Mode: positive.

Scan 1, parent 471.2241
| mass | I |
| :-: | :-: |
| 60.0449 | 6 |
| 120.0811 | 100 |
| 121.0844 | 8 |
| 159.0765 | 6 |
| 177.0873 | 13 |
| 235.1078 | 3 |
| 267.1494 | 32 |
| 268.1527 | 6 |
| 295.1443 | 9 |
Likely formula C24H30N4O6 ([M+H]+, ion C24H31N4O6+). Estimated probability 1.00. Eluted at 159 s.
Annotated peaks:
  60.0449 C2H6NO+
  120.0811 C8H10N+
  159.0765 C6H11N2O3+
  177.0873 C6H13N2O4+
  267.1494 C17H19N2O+
  295.1443 C18H19N2O2+
Structure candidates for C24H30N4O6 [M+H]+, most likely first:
  CC(NC(=O)C(CO)NC(=O)C(Cc1ccccc1)NC(=O)C(N)Cc1ccccc1)C(=O)O (in silico) (0.21)
  something else (0.79)

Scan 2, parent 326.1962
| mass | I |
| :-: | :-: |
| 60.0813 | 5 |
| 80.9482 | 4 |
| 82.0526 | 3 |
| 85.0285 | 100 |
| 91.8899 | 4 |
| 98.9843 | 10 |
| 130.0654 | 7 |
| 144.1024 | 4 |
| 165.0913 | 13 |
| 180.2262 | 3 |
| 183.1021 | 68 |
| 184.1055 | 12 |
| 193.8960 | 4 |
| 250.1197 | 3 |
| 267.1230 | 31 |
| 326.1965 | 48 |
Level 3: CAR 10:3;O | C17H27NO5 | [M+H]+. The places of the oxygens and of any double bond are not determined. Eluted at 215 s.
Annotated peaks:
  60.0813 C3H10N+
  85.0285 C4H5O2+
  130.0654 C9H8N+
  144.1024 C7H14NO2+
  165.0913 C10H13O2+
  183.1021 C10H15O3+
  267.1230 C14H19O5+ loss of C3H9N
  326.1965 C17H28NO5+ (precursor)

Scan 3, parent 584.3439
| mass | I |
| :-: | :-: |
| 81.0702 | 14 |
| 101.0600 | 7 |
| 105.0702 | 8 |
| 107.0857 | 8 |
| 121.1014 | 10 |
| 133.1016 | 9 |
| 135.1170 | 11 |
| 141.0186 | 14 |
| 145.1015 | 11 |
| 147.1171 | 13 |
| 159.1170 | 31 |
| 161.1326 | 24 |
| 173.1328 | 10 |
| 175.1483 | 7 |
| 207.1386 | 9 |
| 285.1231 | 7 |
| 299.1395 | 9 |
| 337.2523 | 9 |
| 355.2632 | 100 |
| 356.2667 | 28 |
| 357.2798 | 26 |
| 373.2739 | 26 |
Likely formula C30H46O10 ([M+NH4]+, ion C30H50NO10+). Class: Steroids and steroid derivatives. Estimated probability 0.93. Eluted at 232 s.
Annotated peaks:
  81.0702 C6H9+
  101.0600 C5H9O2+
  105.0702 C8H9+
  107.0857 C8H11+
  121.1014 C9H13+
  133.1016 C10H13+
  135.1170 C10H15+
  141.0186 C6H5O4+
  145.1015 C11H13+
  147.1171 C11H15+
  159.1170 C12H15+
  161.1326 C12H17+
  173.1328 C13H17+
  175.1483 C13H19+
  207.1386 C13H19O2+
  355.2632 C24H35O2+
  357.2798 C24H37O2+
  373.2739 C24H37O3+

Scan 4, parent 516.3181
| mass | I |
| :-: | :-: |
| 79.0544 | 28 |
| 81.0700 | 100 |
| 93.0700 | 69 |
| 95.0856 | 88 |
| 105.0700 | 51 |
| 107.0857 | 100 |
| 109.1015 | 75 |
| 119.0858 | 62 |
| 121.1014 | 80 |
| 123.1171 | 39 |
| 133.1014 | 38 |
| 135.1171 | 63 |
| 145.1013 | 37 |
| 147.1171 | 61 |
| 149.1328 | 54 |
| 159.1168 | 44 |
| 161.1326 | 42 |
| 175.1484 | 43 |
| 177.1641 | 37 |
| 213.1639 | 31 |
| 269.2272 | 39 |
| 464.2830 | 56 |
Likely formula C26H42O9 ([M+NH4]+, ion C26H46NO9+). Estimated probability 0.98. Eluted at 241 s.
Annotated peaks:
  79.0544 C6H7+
  81.0700 C6H9+
  93.0700 C7H9+
  95.0856 C7H11+
  105.0700 C8H9+
  107.0857 C8H11+
  109.1015 C8H13+
  119.0858 C9H11+
  121.1014 C9H13+
  123.1171 C9H15+
  133.1014 C10H13+
  135.1171 C10H15+
  145.1013 C11H13+
  147.1171 C11H15+
  149.1328 C11H17+
  159.1168 C12H15+
  161.1326 C12H17+
  175.1484 C13H19+
  177.1641 C13H21+
  213.1639 C16H21+
  269.2272 C20H29+

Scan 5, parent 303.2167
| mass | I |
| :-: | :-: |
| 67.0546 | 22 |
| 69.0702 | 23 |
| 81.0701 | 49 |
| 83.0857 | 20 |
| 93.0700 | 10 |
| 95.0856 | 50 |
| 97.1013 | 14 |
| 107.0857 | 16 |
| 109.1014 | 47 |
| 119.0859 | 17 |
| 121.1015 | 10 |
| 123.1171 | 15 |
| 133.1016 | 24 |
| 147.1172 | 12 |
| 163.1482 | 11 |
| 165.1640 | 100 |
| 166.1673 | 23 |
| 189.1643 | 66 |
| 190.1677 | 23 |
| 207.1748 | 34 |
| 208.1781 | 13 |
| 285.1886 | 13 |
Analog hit: Nephromopsic acid | CCCCCCCCCCCCCC1OC(=O)C(C)C1C(=O)O | [M+CH3OH+H]+ | delta -56.0626 | -C4H8. Ion C16H31O5+, neutral C15H26O4. The link is tentative. Eluted at 267 s.
Annotated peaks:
  67.0546 C5H7+
  69.0702 C5H9+
  81.0701 C6H9+
  83.0857 C6H11+
  93.0700 C7H9+
  95.0856 C7H11+
  97.1013 C7H13+
  107.0857 C8H11+
  109.1014 C8H13+
  119.0859 C9H11+
  121.1015 C9H13+
  123.1171 C9H15+
  133.1016 C10H13+
  147.1172 C11H15+
  165.1640 C12H21+
  189.1643 C14H21+
  207.1748 C14H23O+ loss of C2H8O4

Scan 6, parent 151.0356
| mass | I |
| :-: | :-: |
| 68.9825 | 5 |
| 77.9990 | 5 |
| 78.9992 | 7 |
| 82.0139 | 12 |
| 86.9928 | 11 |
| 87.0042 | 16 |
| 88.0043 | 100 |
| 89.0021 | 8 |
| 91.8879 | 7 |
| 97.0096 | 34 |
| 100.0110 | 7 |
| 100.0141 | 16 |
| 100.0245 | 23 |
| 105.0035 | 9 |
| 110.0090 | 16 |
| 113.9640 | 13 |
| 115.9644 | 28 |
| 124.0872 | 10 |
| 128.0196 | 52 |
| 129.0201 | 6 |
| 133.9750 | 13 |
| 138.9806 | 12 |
Not annotated. Eluted at 368 s.

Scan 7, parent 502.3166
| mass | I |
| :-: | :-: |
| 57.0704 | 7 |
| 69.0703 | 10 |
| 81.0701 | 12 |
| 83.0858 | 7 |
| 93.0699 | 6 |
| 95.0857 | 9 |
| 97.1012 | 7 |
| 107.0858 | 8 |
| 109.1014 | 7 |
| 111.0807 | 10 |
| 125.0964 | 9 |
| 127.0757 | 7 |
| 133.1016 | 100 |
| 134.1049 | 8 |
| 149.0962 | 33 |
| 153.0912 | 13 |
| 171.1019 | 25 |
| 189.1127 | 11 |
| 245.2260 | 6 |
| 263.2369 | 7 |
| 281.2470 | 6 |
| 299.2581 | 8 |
The ion is C29H44NO6+. Class: Benzene and substituted derivatives. Estimated probability 1.00. Eluted at 374 s.
Annotated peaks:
  57.0704 C4H9+
  69.0703 C5H9+
  81.0701 C6H9+
  83.0858 C6H11+
  93.0699 C7H9+
  95.0857 C7H11+
  97.1012 C7H13+
  107.0858 C8H11+
  109.1014 C8H13+
  111.0807 C7H11O+
  125.0964 C8H13O+
  127.0757 C7H11O2+
  133.1016 C10H13+
  149.0962 C10H13O+
  153.0912 C9H13O2+
  171.1019 C9H15O3+
  189.1127 C9H17O4+
  245.2260 C18H29+
  263.2369 C18H31O+
  281.2470 C18H33O2+
  299.2581 C18H35O3+

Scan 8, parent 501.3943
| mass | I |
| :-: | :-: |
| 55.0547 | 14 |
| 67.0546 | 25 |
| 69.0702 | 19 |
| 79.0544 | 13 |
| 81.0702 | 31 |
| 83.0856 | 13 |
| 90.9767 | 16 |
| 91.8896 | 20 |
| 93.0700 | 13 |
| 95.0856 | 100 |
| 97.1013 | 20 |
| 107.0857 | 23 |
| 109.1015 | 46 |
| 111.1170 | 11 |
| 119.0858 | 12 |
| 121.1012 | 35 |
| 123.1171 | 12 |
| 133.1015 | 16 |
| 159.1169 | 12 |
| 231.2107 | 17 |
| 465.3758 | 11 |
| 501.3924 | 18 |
The ion is C32H53O4+. Estimated probability 0.97. Eluted at 380 s.
Annotated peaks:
  55.0547 C4H7+
  67.0546 C5H7+
  69.0702 C5H9+
  79.0544 C6H7+
  81.0702 C6H9+
  83.0856 C6H11+
  93.0700 C7H9+
  95.0856 C7H11+
  97.1013 C7H13+
  107.0857 C8H11+
  109.1015 C8H13+
  111.1170 C8H15+
  119.0858 C9H11+
  121.1012 C9H13+
  123.1171 C9H15+
  133.1015 C10H13+
  159.1169 C12H15+
  231.2107 C17H27+
  501.3924 C32H53O4+ (precursor)

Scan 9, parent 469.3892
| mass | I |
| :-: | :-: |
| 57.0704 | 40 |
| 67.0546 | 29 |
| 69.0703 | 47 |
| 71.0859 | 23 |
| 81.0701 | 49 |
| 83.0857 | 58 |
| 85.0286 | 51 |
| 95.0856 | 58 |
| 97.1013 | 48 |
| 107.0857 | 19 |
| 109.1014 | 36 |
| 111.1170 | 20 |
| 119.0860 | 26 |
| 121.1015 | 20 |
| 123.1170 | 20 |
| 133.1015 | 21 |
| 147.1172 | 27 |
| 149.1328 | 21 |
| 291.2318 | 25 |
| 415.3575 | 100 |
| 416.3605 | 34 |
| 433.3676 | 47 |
Best ion formula, uncertain: C28H53O5+. Another ion of the same compound would help confirm this. Estimated probability 0.79. Eluted at 411 s.
Annotated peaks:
  57.0704 C4H9+
  67.0546 C5H7+
  69.0703 C5H9+
  71.0859 C5H11+
  81.0701 C6H9+
  83.0857 C6H11+
  85.0286 C4H5O2+
  95.0856 C7H11+
  97.1013 C7H13+
  107.0857 C8H11+
  109.1014 C8H13+
  111.1170 C8H15+
  119.0860 C9H11+
  121.1015 C9H13+
  123.1170 C9H15+
  133.1015 C10H13+
  147.1172 C11H15+
  149.1328 C11H17+
  415.3575 C28H47O2+ loss of 3 H2O
  433.3676 C28H49O3+ loss of 2 H2O

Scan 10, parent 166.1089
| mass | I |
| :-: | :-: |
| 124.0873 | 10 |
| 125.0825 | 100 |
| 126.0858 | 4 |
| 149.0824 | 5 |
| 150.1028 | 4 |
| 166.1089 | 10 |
The ion is C7H12N5+. Estimated probability 1.00. Eluted at 489 s.
Annotated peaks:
  124.0873 C6H10N3+ loss of CH2N2
  125.0825 C5H9N4+ loss of C2H3N
  149.0824 C7H9N4+ loss of NH3
  166.1089 C7H12N5+ (precursor)

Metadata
Organism: Homo sapiens
Mass spectrometer: Q Exactive
Study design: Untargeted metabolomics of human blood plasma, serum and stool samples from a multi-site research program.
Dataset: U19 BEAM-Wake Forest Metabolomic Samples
